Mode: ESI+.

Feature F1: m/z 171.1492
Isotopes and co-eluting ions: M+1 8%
171.149 (100) "precursor"
89.071 (85) "C3H9N2O+ (C6H10 lost)"
72.045 (67) "C3H6NO+ (C6H13N lost)"
83.086 (21) "C6H11+ (C3H8N2O lost)"
69.070 (14) "C5H9+"
148.977 (13)
55.055 (6) "C4H7+"
130.966 (5)
107.950 (2)
166.987 (2)
57.070 (2)
111.081 (2)
125.961 (2)
125.132 (2)
87.080 (2)
89.940 (2)
-> Ion C9H19N2O+, likely [M+H]+ of C9H18N2O; structure open. Elutes at 510 s. Energy setting: 30.
Ranked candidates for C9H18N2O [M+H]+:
- 3-Cyclohexyl-1,1-dimethylurea, CN(C)C(=O)NC1CCCCC1: 0.28
- something else: 0.72

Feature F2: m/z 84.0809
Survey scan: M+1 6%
84.081 (100) "precursor"
56.050 (47) "C3H6N+ (C2H4 lost)"
67.055 (5) "C5H7+ (NH3 lost)"
73.967 (4)
-> Ion formula C5H10N+; adduct and structure open. Elutes at 597 s. Energy setting: 30.
Ranked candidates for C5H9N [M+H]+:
- 2-ethylidenecyclopropan-1-amine, CC=C1CC1N: 0.12
- 1,2,3,6-Tetrahydropyridine, C1=CCNCC1: 0.08
- 2-Methylbutyronitrile, CCC(C)C#N: 0.07
- something else: 0.73

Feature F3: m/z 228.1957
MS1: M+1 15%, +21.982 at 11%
95.085 (100) "C7H11+"
109.101 (61) "C8H13+"
175.148 (58) "C13H19+ (2 H2O + NH3 lost)"
81.070 (44) "C6H9+"
83.086 (41) "C6H11+"
67.055 (33) "C5H7+"
97.101 (29) "C7H13+"
193.158 (27) "C13H21O+ (H2O + NH3 lost)"
69.070 (24) "C5H9+"
55.055 (20) "C4H7+"
133.101 (17) "C10H13+ (C3H13NO2 lost)"
119.086 (13) "C9H11+"
151.148 (11) "C11H19+ (C2H7NO2 lost)"
93.070 (11) "C7H9+"
228.197 (11) "precursor"
111.081 (10) "C7H11O+"
147.117 (9) "C11H15+ (C2H11NO2 lost)"
107.085 (9) "C8H11+"
-> Ion formula C13H26NO2+; adduct and structure open. Class: Fatty Acyls. Elutes at 725 s. Energy setting: 30.

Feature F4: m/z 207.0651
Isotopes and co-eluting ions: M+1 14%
163.039 (100) "C9H7O3+ (C2H4O lost)"
207.065 (99) "precursor"
164.042 (3)
-> Ion formula C11H11O4+; adduct and structure open. Elutes at 711 s. Energy setting: 30.

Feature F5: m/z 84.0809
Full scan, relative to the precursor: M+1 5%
84.081 (100) "precursor"
56.050 (46) "C3H6N+ (C2H4 lost)"
55.055 (6) "C4H7+ (CH3N lost)"
53.003 (5)
-> Ion formula C5H10N+; adduct and structure open. May be an in-source fragment. Elutes at 709 s. Energy setting: 30.

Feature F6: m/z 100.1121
56.050 (100) "C3H6N+ (C3H8 lost)"
83.086 (52) "C6H11+ (NH3 lost)"
55.055 (45) "C4H7+ (C2H7N lost)"
82.065 (28)
72.081 (14) "C4H10N+ (C2H4 lost)"
100.112 (8) "precursor"
83.049 (7)
57.070 (5) "C4H9+ (C2H5N lost)"
97.010 (4)
72.045 (4)
58.029 (4)
57.034 (4)
88.004 (4)
69.034 (3)
95.854 (3)
-> Ion C6H14N+, likely [M+H]+ of C6H13N; structure open. Elutes at 536 s. Energy setting: 30.
Ranked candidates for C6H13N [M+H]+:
- Cyclohexylamine, NC1CCCCC1: 0.44
- something else: 0.56

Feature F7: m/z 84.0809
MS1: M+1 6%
84.081 (100) "precursor"
56.050 (59) "C3H6N+ (C2H4 lost)"
67.055 (5) "C5H7+ (NH3 lost)"
55.055 (5) "C4H7+ (CH3N lost)"
-> Ion formula C5H10N+; adduct and structure open. Elutes at 629 s. Energy setting: 30.
Ranked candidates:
- Prolinol, OCC1CCCN1 as [M+H-H2O]+: 0.21
- piperidin-3-ol, OC1CCCNC1 as [M+H-H2O]+: 0.10
- Tetrahydropyridine, C1=CNCCC1 as [M+H]+: 0.05
- something else: 0.64

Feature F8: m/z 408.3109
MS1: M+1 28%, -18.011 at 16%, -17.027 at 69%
354.279 (100) "C24H36NO+ (3 H2O lost)"
337.253 (50) "C24H33O+ (H9NO3 lost)"
372.290 (37) "C24H38NO2+ (2 H2O lost)"
319.242 (23) "C24H31+ (H11NO4 lost)"
100.076 (19) "C5H10NO+"
209.133 (17) "C16H17+"
355.284 (15)
227.143 (14)
213.164 (12) "C16H21+"
199.148 (10) "C15H19+"
159.117 (9) "C12H15+"
227.179 (7)
338.256 (7)
107.085 (7) "C8H11+"
119.085 (6) "C9H11+"
145.101 (6)
185.133 (6) "C14H17+"
390.301 (6) "C24H40NO3+ (H2O lost)"
-> Level 3: related to the [M+H]+ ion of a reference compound, CC(CCC(=O)OCCN)C1CCC2C3C(O)CC4CC(O)CCC4(C)C3CC(O)C12C, with -C2H4O (-44.0262 Da). Formula C24H41NO4, [M+H]+. The link is tentative. Elutes at 695 s. Energy setting: 30.

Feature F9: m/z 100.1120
56.050 (100) "C3H6N+ (C3H8 lost)"
83.086 (70) "C6H11+ (NH3 lost)"
55.055 (58) "C4H7+ (C2H7N lost)"
82.065 (31)
72.081 (14) "C4H10N+ (C2H4 lost)"
100.112 (11) "precursor"
97.010 (7)
58.029 (5)
88.004 (5)
57.071 (4) "C4H9+ (C2H5N lost)"
72.045 (3)
67.089 (3)
-> Ion formula C6H14N+; adduct and structure open. Class: Organonitrogen compounds. May be an in-source fragment. Elutes at 579 s. Energy setting: 30.

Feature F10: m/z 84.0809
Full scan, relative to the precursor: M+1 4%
84.081 (100) "precursor"
56.050 (54) "C3H6N+ (C2H4 lost)"
67.959 (37)
67.055 (13) "C5H7+ (NH3 lost)"
56.963 (4)
53.003 (4)
77.080 (4)
52.052 (4)
-> Ion formula C5H10N+; adduct and structure open. Elutes at 694 s. Energy setting: 30.
Ranked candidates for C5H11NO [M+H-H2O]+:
- Prolinol, OCC1CCCN1: 0.09
- piperidin-4-ol, OC1CCNCC1: 0.03
- something else: 0.88

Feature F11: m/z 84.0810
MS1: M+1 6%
84.081 (100) "precursor"
56.050 (70) "C3H6N+ (C2H4 lost)"
67.975 (14)
67.979 (14)
67.055 (6) "C5H7+ (NH3 lost)"
58.941 (4)
-> Ion formula C5H10N+; adduct and structure open. Elutes at 613 s. Energy setting: 30.
Ranked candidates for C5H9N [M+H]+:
- Pentanenitrile, CCCCC#N: 0.33
- 1,2,3,6-Tetrahydropyridine, C1=CCNCC1: 0.05
- N-ethylcyclopropen-1-amine, CCNC1=CC1: 0.04
- something else: 0.58

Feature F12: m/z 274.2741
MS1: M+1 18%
274.274 (100) "precursor"
106.086 (29)
88.076 (14)
57.071 (10) "C4H9+"
71.086 (8) "C5H11+"
119.085 (5)
133.101 (5)
70.065 (5)
85.101 (4) "C6H13+"
91.054 (4)
105.070 (3)
131.086 (3)
81.070 (2) "C6H9+"
147.117 (2)
95.085 (1) "C7H11+"
79.055 (1) "C6H7+"
158.173 (1)
69.070 (1)
-> Ion formula C16H36NO2+; adduct and structure open. Class: Fatty Acyls. Elutes at 705 s. Energy setting: 30.

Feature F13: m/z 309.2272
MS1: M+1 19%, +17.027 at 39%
59.050 (100) "C3H7O+"
117.091 (32) "C6H13O2+"
175.133 (10) "C9H19O3+"
67.968 (9)
57.034 (7) "C3H5O+"
309.227 (5) "precursor"
193.143 (2)
99.080 (2)
-> Ion C15H33O6+, likely [M+H]+ of C15H32O6; structure open. Class: Organooxygen compounds. Elutes at 517 s. Energy setting: 30.
Ranked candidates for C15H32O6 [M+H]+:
- PPG (5), CC(O)COC(C)COC(C)COC(C)COC(C)CO: 0.28
- CC(O)COCC(C)OC(C)COCC(C)OC(C)CO: 0.08
- CC(O)COC(C)COCC(C)OCC(C)OCC(C)O: 0.04
- OCCCOCCCOCCCOCCCOCCCO: 0.03
- something else: 0.57

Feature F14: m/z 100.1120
56.050 (100) "C3H6N+ (C3H8 lost)"
83.086 (52) "C6H11+ (NH3 lost)"
55.055 (41) "C4H7+ (C2H7N lost)"
82.065 (25)
68.021 (11)
100.112 (11) "precursor"
68.025 (10)
72.081 (9) "C4H10N+ (C2H4 lost)"
88.004 (5)
98.007 (5)
72.045 (4)
58.029 (4)
57.070 (3)
55.018 (3)
-> Ion C6H14N+, likely [M+H]+ of C6H13N; structure open. Elutes at 518 s. Energy setting: 30.
Ranked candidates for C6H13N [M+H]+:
- Cyclohexylamine, NC1CCCCC1: 0.44
- something else: 0.56

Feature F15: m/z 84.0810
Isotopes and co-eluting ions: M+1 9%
84.081 (100) "precursor"
56.050 (55) "C3H6N+ (C2H4 lost)"
67.055 (5) "C5H7+ (NH3 lost)"
53.003 (5)
-> Ion formula C5H10N+; adduct and structure open. Elutes at 677 s. Energy setting: 30.
Ranked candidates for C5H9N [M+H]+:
- Pentanenitrile, CCCCC#N: 0.16
- 2-methyl-3-methylideneazetidine, C=C1CNC1C: 0.04
- something else: 0.80

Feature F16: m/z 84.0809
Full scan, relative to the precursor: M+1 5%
84.081 (100) "precursor"
56.050 (45) "C3H6N+ (C2H4 lost)"
67.055 (4) "C5H7+ (NH3 lost)"
55.055 (4) "C4H7+ (CH3N lost)"
-> Ion formula C5H10N+; adduct and structure open. Elutes at 565 s. Energy setting: 30.
Ranked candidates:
- Prolinol, OCC1CCCN1 as [M+H-H2O]+: 0.21
- piperidin-3-ol, OC1CCCNC1 as [M+H-H2O]+: 0.10
- Tetrahydropyridine, C1=CNCCC1 as [M+H]+: 0.05
- something else: 0.64

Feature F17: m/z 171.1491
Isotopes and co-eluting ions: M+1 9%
171.149 (100) "precursor"
89.071 (92) "C3H9N2O+ (C6H10 lost)"
72.045 (64) "C3H6NO+ (C6H13N lost)"
83.086 (22) "C6H11+ (C3H8N2O lost)"
69.070 (10) "C5H9+"
148.977 (9)
55.055 (6) "C4H7+"
130.967 (3)
107.950 (2)
166.988 (2)
125.961 (2)
-> Ion C9H19N2O+, likely [M+H]+ of C9H18N2O; structure open. Elutes at 672 s. Energy setting: 30.
Ranked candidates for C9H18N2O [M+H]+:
- 3-Cyclohexyl-1,1-dimethylurea, CN(C)C(=O)NC1CCCCC1: 0.28
- something else: 0.72

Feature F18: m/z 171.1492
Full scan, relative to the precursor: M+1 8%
171.149 (100) "precursor"
89.071 (90) "C3H9N2O+ (C6H10 lost)"
72.045 (71) "C3H6NO+ (C6H13N lost)"
83.086 (19) "C6H11+ (C3H8N2O lost)"
148.977 (17)
69.070 (9) "C5H9+"
55.055 (6) "C4H7+"
130.966 (6)
166.987 (4)
125.132 (3)
57.070 (3)
125.961 (2)
107.950 (2)
89.940 (2)
-> Ion C9H19N2O+, likely [M+H]+ of C9H18N2O; structure open. Elutes at 574 s. Energy setting: 30.
Ranked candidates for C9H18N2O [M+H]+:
- 3-Cyclohexyl-1,1-dimethylurea, CN(C)C(=O)NC1CCCCC1: 0.28
- something else: 0.72

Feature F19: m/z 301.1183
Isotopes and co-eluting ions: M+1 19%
241.097 (100) "C14H13N2O2+ (C2H4O2 lost)"
283.108 (92) "C16H15N2O3+ (H2O lost)"
226.074 (29) "C13H10N2O2+•"
255.113 (28) "C15H15N2O2+ (CH2O2 lost)"
301.118 (28) "precursor"
229.097 (18) "C13H13N2O2+ (C3H4O2 lost)"
148.076 (15) "C9H10NO+"
213.102 (14) "C13H13N2O+ (C3H4O3 lost)"
240.090 (13) "C14H12N2O2+•"
284.111 (7)
227.119 (7)
83.086 (6) "C6H11+"
55.018 (5) "C3H3O+"
242.100 (4)
273.160 (4)
225.066 (3)
212.093 (3)
227.080 (2)
-> Ion C16H17N2O4+, likely [M+H]+ of C16H16N2O4; structure open. Elutes at 531 s. Energy setting: 30.
Ranked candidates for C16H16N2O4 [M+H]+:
- C=CC1=C(C)C(=CC2=NC(=O)C(CCC(=O)O)=C2C)NC1=O: 0.16
- something else: 0.84

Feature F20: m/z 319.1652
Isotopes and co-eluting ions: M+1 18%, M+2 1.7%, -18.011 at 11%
166.086 (100) "C9H12NO2+"
148.076 (96) "C9H10NO+"
194.081 (65) "C10H12NO3+"
301.155 (31) "C17H21N2O3+ (H2O lost)"
273.160 (29) "C16H21N2O2+ (CH2O2 lost)"
319.166 (17) "precursor"
291.170 (8) "C16H23N2O3+ (CO lost)"
176.071 (8) "C10H10NO2+"
124.076 (7) "C7H10NO+"
149.081 (5)
134.060 (5) "C8H8NO+"
167.089 (4)
231.150 (3)
203.070 (3)
259.145 (3)
106.065 (3)
302.160 (3)
132.081 (3)
-> Ion C17H23N2O4+, likely [M+H]+ of C17H22N2O4; structure open. Elutes at 536 s. Energy setting: 30.

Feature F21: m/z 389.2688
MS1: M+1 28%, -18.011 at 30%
353.247 (100) "C24H33O2+ (2 H2O lost)"
335.237 (60) "C24H31O+ (3 H2O lost)"
389.268 (50) "precursor"
371.258 (50) "C24H35O3+ (H2O lost)"
317.227 (20) "C24H29+ (H8O4 lost)"
271.169 (19) "C18H23O2+"
245.154 (17) "C16H21O2+"
95.085 (16) "C7H11+"
227.143 (12) "C16H19O+"
209.133 (11) "C16H17+"
235.148 (11)
253.159 (11)
157.101 (11) "C12H13+"
354.251 (10)
145.101 (9) "C11H13+"
197.132 (9) "C15H17+"
93.070 (8) "C7H9+"
199.148 (8) "C15H19+"
-> Ion formula C24H37O4+; adduct and structure open. Class: Steroids and steroid derivatives. Elutes at 706 s. Energy setting: 30.

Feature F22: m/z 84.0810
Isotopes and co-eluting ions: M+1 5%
84.081 (100) "precursor"
56.050 (52) "C3H6N+ (C2H4 lost)"
68.050 (20) "C4H6N+ (CH4 lost)"
68.046 (7)
55.055 (5) "C4H7+ (CH3N lost)"
67.029 (3)
-> Ion formula C5H10N+; adduct and structure open. May be an in-source fragment. Elutes at 550 s. Energy setting: 30.

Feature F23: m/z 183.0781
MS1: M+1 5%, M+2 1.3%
98.984 (100) "H4O4P+ (C6H12 lost)"
127.015 (37) "C2H8O4P+ (C4H8 lost)"
105.034 (18)
113.964 (15)
155.047 (13) "C4H12O4P+ (C2H4 lost)"
131.974 (8)
183.080 (5) "precursor"
159.969 (5)
155.975 (4)
116.995 (4)
72.938 (3)
177.957 (2)
141.959 (2)
154.991 (2)
-> Best structure, with high confidence: Triethyl phosphate, CCOP(=O)(OCC)OCC (C6H15O4P, [M+H]+). Class: Organic phosphoric acids and derivatives. Elutes at 528 s. Energy setting: 30.
Ranked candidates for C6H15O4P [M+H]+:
- Triethyl phosphate, CCOP(=O)(OCC)OCC: 0.96
- something else: 0.04

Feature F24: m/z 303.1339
257.128 (100) "C15H17N2O2+ (CH2O2 lost)"
180.102 (82) "C10H14NO2+"
303.134 (41) "precursor"
124.076 (22) "C7H10NO+"
229.134 (21) "C14H17N2O+ (C2H2O3 lost)"
285.124 (20) "C16H17N2O3+ (H2O lost)"
138.091 (7) "C8H12NO+"
258.134 (5)
259.144 (5) "C15H19N2O2+ (CO2 lost)"
243.114 (4)
177.055 (4)
212.108 (4)
153.018 (3)
214.123 (3)
181.105 (3)
240.102 (3)
286.127 (2)
173.071 (2)
-> Ion C16H19N2O4+, likely [M+H]+ of C16H18N2O4; structure open. Elutes at 531 s. Energy setting: 30.
Ranked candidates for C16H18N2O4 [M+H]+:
- C=CC1=C(C)C(=CC2=C(C)C(CCC(=O)O)C(=O)N2)NC1=O: 0.13
- something else: 0.87

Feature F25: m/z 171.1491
171.149 (100) "precursor"
89.071 (93) "C3H9N2O+ (C6H10 lost)"
72.045 (69) "C3H6NO+ (C6H13N lost)"
83.086 (19) "C6H11+ (C3H8N2O lost)"
69.070 (9) "C5H9+"
55.055 (7) "C4H7+"
148.977 (5)
125.132 (2)
166.987 (2)
-> Ion C9H19N2O+, likely [M+H]+ of C9H18N2O; structure open. Elutes at 721 s. Energy setting: 30.
Ranked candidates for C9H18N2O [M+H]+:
- 3-Cyclohexyl-1,1-dimethylurea, CN(C)C(=O)NC1CCCCC1: 0.28
- something else: 0.72

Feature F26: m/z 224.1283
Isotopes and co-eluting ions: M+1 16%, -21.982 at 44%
224.128 (100) "precursor"
164.071 (63) "C9H10NO2+ (C3H8O lost)"
165.055 (42) "C9H9O3+ (C3H9N lost)"
93.070 (36) "C7H9+"
200.972 (23)
121.065 (22) "C8H9O+"
155.975 (20)
68.048 (14)
177.957 (13)
58.066 (12) "C3H8N+"
79.055 (10) "C6H7+"
178.086 (9) "C10H12NO2+ (C2H6O lost)"
60.081 (8) "C3H10N+"
156.983 (6)
91.054 (5) "C7H7+"
174.993 (4)
206.081 (4)
73.029 (3) "C3H5O2+"
-> Ion formula C12H18NO3+; adduct and structure open. Elutes at 524 s. Energy setting: 30.

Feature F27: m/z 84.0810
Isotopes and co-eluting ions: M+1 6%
84.081 (100) "precursor"
56.050 (54) "C3H6N+ (C2H4 lost)"
67.055 (5) "C5H7+ (NH3 lost)"
55.055 (4) "C4H7+ (CH3N lost)"
51.061 (3)
70.045 (3)
-> Ion formula C5H10N+; adduct and structure open. Elutes at 535 s. Energy setting: 30.
Ranked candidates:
- Prolinol, OCC1CCCN1 as [M+H-H2O]+: 0.21
- piperidin-3-ol, OC1CCCNC1 as [M+H-H2O]+: 0.10
- Tetrahydropyridine, C1=CNCCC1 as [M+H]+: 0.05
- something else: 0.64

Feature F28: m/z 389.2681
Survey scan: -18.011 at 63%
353.247 (100) "C24H33O2+ (2 H2O lost)"
371.258 (99) "C24H35O3+ (H2O lost)"
389.269 (69) "precursor"
197.132 (34) "C15H17+"
335.237 (27) "C24H31O+ (3 H2O lost)"
215.143 (17) "C15H19O+"
159.117 (15) "C12H15+"
354.251 (13)
59.050 (13) "C3H7O+"
173.132 (11) "C13H17+"
133.102 (11) "C10H13+"
95.086 (10) "C7H11+"
147.117 (10) "C11H15+"
157.101 (10) "C12H13+"
107.086 (10) "C8H11+"
93.070 (10) "C7H9+"
213.165 (9)
372.263 (9)
-> Ion formula C24H37O4+; adduct and structure open. Class: Steroids and steroid derivatives. Elutes at 723 s. Energy setting: 30.

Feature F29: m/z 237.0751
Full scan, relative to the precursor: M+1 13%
237.076 (100) "precursor"
193.049 (72) "C10H9O4+ (C2H4O lost)"
149.023 (43) "C8H5O3+ (C4H8O2 lost)"
67.889 (13)
179.107 (2)
69.009 (2)
-> Ion formula C12H13O5+; adduct and structure open. May be an in-source fragment. Elutes at 520 s. Energy setting: 30.

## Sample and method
MS platform: Thermo Scientific Q Exactive Plus
Repository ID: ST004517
